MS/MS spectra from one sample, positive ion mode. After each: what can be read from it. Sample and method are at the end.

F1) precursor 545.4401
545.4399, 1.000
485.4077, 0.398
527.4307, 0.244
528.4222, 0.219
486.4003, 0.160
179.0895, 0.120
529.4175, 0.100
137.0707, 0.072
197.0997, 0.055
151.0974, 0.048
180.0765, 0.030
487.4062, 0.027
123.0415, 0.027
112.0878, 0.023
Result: C30H58N4NaO3+; most likely C30H58N4O3 as [M+Na]+. No structure assigned. Likely class: Carboxylic acids and derivatives. Retention 8.0 min.
Peaks: m/z 112.0878 C5H10N3+; m/z 137.0707 C7H9N2O+; m/z 151.0974 C7H11N4+; m/z 180.0765 C8H10N3O2+; m/z 485.4077 C29H54N2NaO2+ (loss of CH4N2O); m/z 527.4307 C30H56N4NaO2+ (loss of H2O); m/z 545.4399 precursor

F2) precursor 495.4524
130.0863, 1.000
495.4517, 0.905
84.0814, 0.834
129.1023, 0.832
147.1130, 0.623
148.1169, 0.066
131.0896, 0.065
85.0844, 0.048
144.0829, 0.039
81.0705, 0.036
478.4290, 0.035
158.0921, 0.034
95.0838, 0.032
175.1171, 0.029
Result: C30H59N2O3+; most likely C30H58N2O3 as [M+H]+. No structure assigned. Retention 8.0 min.
Peaks: m/z 84.0814 C5H10N+; m/z 129.1023 C6H13N2O+; m/z 130.0863 C6H12NO2+; m/z 147.1130 C6H15N2O2+; m/z 495.4517 precursor

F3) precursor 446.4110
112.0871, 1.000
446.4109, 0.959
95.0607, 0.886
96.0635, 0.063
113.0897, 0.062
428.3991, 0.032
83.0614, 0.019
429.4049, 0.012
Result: C28H52N3O+; most likely C28H51N3O as [M+H]+. No structure assigned. Retention 8.0 min.
Structure candidates for C28H51N3O [M+H]+, most likely first: C=CCCCCCCCCCCCCCCCCCCCCC(=O)NCCc1ncc[nH]1 (in silico), p=0.19; something else, p=0.81
Peaks: m/z 95.0607 C5H7N2+; m/z 112.0871 C5H10N3+; m/z 446.4109 precursor

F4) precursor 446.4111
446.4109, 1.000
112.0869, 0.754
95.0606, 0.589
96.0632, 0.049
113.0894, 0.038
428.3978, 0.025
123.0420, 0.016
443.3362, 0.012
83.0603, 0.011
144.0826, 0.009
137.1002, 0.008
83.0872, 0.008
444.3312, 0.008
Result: C28H52N3O+; most likely C28H51N3O as [M+H]+. No structure assigned. Likely class: Fatty Acyls. Retention 7.9 min.
Structure candidates for C28H51N3O [M+H]+, most likely first: C=CCCCCCCCCCCCCCCCCCCCCC(=O)NCCc1ncc[nH]1 (in silico), p=0.19; something else, p=0.81
Peaks: m/z 95.0606 C5H7N2+; m/z 112.0869 C5H10N3+; m/z 446.4109 precursor

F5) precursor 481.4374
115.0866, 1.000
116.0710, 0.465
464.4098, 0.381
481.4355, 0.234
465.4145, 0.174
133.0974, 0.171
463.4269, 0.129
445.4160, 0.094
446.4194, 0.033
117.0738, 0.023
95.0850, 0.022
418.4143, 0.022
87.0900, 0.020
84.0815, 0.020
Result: C29H57N2O3+; most likely C29H56N2O3 as [M+H]+. No structure assigned. Likely class: Carboxylic acids and derivatives. Retention 7.9 min.
Peaks: m/z 115.0866 C5H11N2O+; m/z 116.0710 C5H10NO2+; m/z 133.0974 C5H13N2O2+; m/z 445.4160 C29H53N2O+ (loss of 2 H2O); m/z 463.4269 C29H55N2O2+ (loss of H2O); m/z 464.4098 C29H54NO3+ (loss of NH3); m/z 481.4355 precursor

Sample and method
Acquired on: maXis
Sample: run type: standard; material: synthetic N-acyl amide mixture from C24:1 fatty acid; method: LC-MS/MS positive mode, maXis Q-ToF
Title: Synthetic mixtures of acyl amides
